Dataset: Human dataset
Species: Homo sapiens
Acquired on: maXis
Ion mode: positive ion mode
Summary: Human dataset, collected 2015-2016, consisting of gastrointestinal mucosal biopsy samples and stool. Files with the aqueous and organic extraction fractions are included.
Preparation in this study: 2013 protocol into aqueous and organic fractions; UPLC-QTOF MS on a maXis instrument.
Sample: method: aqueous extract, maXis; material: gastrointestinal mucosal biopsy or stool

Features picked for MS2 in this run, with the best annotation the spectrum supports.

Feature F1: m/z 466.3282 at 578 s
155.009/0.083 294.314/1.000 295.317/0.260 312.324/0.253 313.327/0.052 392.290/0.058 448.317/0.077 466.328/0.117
Ion C23H49NO6P+, likely [M+H]+ of C23H48NO6P; structure open. Likely class: Glycerophospholipids.
Ranked candidates for C23H48NO6P [M+H]+: 0.09 CCCCCCCCC=CCCCCCCCCNCCOP(=O)(O)OCC(O)CO (in silico); 0.91 not listed
Peaks: 466.328 precursor; 448.317 C23H47NO5P+; 392.290 C20H43NO4P+; 312.324 C20H42NO+; 294.314 C20H40N+; 155.009 C3H8O5P+

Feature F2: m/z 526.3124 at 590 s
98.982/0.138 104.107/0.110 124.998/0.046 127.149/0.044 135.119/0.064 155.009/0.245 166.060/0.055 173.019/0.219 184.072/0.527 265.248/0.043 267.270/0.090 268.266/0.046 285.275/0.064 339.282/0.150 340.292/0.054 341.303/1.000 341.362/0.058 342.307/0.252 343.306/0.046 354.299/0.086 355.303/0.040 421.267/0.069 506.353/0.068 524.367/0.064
[M+H]+ of LPS 18:0, C24H48NO9P.
Peaks: 421.267 C21H42O6P+; 354.299 C21H40NO3+; 341.303 C21H41O3+; 285.275 C18H37O2+; 267.270 C18H35O+; 184.072 C5H15NO4P+; 173.019 C3H10O6P+; 155.009 C3H8O5P+; 127.149 C9H19+; 124.998 C2H6O4P+; 104.107 C5H14NO+; 98.982 H4O4P+

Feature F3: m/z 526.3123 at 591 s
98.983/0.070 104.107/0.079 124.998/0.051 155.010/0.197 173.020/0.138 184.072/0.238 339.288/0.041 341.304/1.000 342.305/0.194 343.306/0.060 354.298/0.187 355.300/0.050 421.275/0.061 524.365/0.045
[M+H]+ of LPS 18:0, C24H48NO9P.
Peaks: 354.298 C21H40NO3+; 341.304 C21H41O3+; 339.288 C21H39O3+; 184.072 C5H15NO4P+; 173.020 C3H10O6P+; 155.010 C3H8O5P+; 124.998 C2H6O4P+; 104.107 C5H14NO+; 98.983 H4O4P+

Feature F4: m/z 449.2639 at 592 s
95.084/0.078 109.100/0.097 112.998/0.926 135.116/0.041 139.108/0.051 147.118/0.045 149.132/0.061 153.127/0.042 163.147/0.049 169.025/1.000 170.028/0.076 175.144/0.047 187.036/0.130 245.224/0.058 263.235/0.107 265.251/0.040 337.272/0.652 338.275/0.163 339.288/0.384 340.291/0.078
Ion C22H42O7P+, likely [M+H]+ of C22H41O7P; structure open. Likely class: Glycerophospholipids.
Ranked candidates for C22H41O7P [M+H]+: 0.48 CCCCCC=CCC=CCCCCCCCC(=O)OCC(O)COP(=O)(O)OC; 0.05 CCCCCC=CCC=CCCCCCCCC(=O)OC(CO)COP(=O)(O)OC (in silico); 0.47 not listed
Peaks: 339.288 C21H39O3+; 337.272 C21H37O3+; 265.251 C18H33O+; 263.235 C18H31O+; 245.224 C18H29+; 169.025 C4H10O5P+; 163.147 C12H19+; 153.127 C10H17O+; 149.132 C11H17+; 135.116 C10H15+; 112.998 CH6O4P+; 109.100 C8H13+; 95.084 C7H11+

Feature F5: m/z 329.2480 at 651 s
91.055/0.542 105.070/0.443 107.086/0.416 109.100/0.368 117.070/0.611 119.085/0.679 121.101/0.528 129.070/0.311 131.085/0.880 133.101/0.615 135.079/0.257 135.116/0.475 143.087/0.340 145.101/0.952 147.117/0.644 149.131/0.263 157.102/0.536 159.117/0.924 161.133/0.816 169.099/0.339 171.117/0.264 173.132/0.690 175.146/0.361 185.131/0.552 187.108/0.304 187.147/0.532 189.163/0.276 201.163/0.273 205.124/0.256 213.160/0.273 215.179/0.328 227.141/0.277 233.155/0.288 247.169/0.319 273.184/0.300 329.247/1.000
Composition C22H33O2+; not identified further.
Peaks: 329.247 precursor; 273.184 C18H25O2+; 247.169 C16H23O2+; 227.141 C16H19O+; 215.179 C16H23+; 213.160 C16H21+; 201.163 C15H21+; 189.163 C14H21+; 187.147 C14H19+; 185.131 C14H17+; 175.146 C13H19+; 173.132 C13H17+; 171.117 C13H15+; 169.099 C13H13+; 161.133 C12H17+; 159.117 C12H15+; 157.102 C12H13+; 149.131 C11H17+; 147.117 C11H15+; 145.101 C11H13+; 135.116 C10H15+; 135.079 C9H11O+; 133.101 C10H13+; 131.085 C10H11+; 129.070 C10H9+; 121.101 C9H13+; 119.085 C9H11+; 117.070 C9H9+; 109.100 C8H13+; 107.086 C8H11+; 105.070 C8H9+; 91.055 C7H7+

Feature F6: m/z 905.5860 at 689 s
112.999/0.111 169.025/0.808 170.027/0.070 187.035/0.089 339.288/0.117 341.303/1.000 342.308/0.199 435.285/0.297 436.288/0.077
Composition C44H91O14P2+; not identified further.
Ranked candidates for C22H45O7P [2M+H]+: 0.30 CCCCCCCCCCCCCCCCCC(=O)OCC(O)COP(=O)(O)OC; 0.03 CCCCCCCCCCCCCCCCCC(=O)OC(CO)COP(=O)(O)OC (in silico); 0.67 not listed
Peaks: 341.303 C21H41O3+; 339.288 C21H39O3+; 187.035 C4H12O6P+; 169.025 C4H10O5P+; 112.999 CH6O4P+

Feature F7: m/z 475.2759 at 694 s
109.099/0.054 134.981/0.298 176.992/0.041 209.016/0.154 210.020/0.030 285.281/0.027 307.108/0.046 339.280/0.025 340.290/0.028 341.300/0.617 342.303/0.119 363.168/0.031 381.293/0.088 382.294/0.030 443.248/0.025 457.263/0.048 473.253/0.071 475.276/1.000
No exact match. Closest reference: LPA 18:0 ([M+Na]+ 461.2639), shifted by +14.0157 (+CH2). Ion C22H45NaO7P+, neutral C22H45O7P. The scaffold is a hypothesis.
Peaks: 475.276 precursor; 457.263 C22H43NaO6P+; 443.248 C21H41NaO6P+; 381.293 C21H42NaO4+; 341.300 C21H41O3+; 134.981 CH5NaO4P+

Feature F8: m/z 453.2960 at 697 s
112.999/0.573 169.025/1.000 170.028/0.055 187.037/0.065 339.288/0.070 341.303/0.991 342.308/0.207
Ion C22H46O7P+, likely [M+H]+ of C22H45O7P; structure open. Likely class: Glycerophospholipids.
Ranked candidates for C22H45O7P [M+H]+: 0.53 CCCCCCCCCCCCCCCCCC(=O)OCC(O)COP(=O)(O)OC; 0.03 CCCCCCCCCCCCCCCCCC(=O)OC(CO)COP(=O)(O)OC (in silico); 0.44 not listed
Peaks: 341.303 C21H41O3+; 339.288 C21H39O3+; 169.025 C4H10O5P+; 112.999 CH6O4P+

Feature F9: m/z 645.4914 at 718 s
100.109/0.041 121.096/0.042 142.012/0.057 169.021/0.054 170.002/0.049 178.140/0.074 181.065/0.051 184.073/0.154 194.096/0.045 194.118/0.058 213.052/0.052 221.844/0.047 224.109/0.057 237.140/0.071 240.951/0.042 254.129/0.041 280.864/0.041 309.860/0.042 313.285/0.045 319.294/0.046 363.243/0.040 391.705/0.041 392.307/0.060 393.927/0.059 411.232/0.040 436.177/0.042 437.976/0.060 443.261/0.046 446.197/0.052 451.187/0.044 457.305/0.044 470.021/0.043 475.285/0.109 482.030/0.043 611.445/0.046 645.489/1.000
Level 3: SM 30:2;O2 | C35H69N2O6P | [M+H]+. Sum composition; the individual chains are not resolved.
Peaks: 645.489 precursor; 611.445 C34H64N2O5P+; 457.305 C25H46O5P+; 194.118 C11H16NO2+; 194.096 C14H12N+; 184.073 C5H15NO4P+; 181.065 C13H9O+; 121.096 C4H13N2O2+

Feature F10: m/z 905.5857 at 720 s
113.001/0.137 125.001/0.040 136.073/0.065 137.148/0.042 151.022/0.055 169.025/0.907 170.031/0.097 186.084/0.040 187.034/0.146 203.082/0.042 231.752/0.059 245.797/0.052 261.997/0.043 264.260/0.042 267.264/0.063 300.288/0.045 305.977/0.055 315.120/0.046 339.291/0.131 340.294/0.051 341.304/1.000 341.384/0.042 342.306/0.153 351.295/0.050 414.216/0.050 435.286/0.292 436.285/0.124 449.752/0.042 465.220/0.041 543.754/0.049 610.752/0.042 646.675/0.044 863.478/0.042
Composition C44H91O14P2+; not identified further.
Ranked candidates for C22H45O7P [2M+H]+: 0.30 CCCCCCCCCCCCCCCCCC(=O)OCC(O)COP(=O)(O)OC; 0.03 CCCCCCCCCCCCCCCCCC(=O)OC(CO)COP(=O)(O)OC (in silico); 0.67 not listed
Peaks: 341.304 C21H41O3+; 267.264 C18H35O+; 203.082 C9H16O3P+; 187.034 C4H12O6P+; 169.025 C4H10O5P+; 151.022 C4H7O6+; 125.001 C2H6O4P+; 113.001 CH6O4P+

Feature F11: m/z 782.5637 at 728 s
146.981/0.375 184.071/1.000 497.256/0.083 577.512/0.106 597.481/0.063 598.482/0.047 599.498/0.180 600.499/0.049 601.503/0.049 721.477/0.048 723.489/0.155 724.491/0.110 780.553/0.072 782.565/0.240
Composition C42H82NNaO8P+; not identified further. Likely class: Glycerophospholipids.
Peaks: 782.565 precursor; 724.491 C38H72NNaO8P+; 723.489 C39H73NaO8P+; 497.256 C24H43NaO7P+; 146.981 C2H5NaO4P+

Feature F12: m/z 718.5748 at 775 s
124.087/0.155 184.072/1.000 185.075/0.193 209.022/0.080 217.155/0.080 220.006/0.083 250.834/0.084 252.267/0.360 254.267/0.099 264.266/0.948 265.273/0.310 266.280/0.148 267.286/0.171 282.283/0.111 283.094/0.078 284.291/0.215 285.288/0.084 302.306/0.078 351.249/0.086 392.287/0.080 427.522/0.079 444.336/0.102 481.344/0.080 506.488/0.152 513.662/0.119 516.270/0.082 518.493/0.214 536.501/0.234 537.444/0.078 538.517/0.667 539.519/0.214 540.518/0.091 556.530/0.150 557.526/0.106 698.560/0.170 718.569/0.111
Level 3: PC O-32:1 | C40H80NO7P | [M+H]+. Sum composition; the individual chains are not resolved.
Peaks: 718.569 precursor; 557.526 C38H69O2+; 556.530 C34H70NO4+; 538.517 C34H68NO3+; 536.501 C34H66NO3+; 518.493 C34H64NO2+; 506.488 C33H64NO2+; 392.287 C20H43NO4P+; 351.249 C21H35O4+; 302.306 C18H40NO2+; 284.291 C18H38NO+; 266.280 C18H36N+; 264.266 C18H34N+; 252.267 C17H34N+; 217.155 C15H21O+; 184.072 C5H15NO4P+
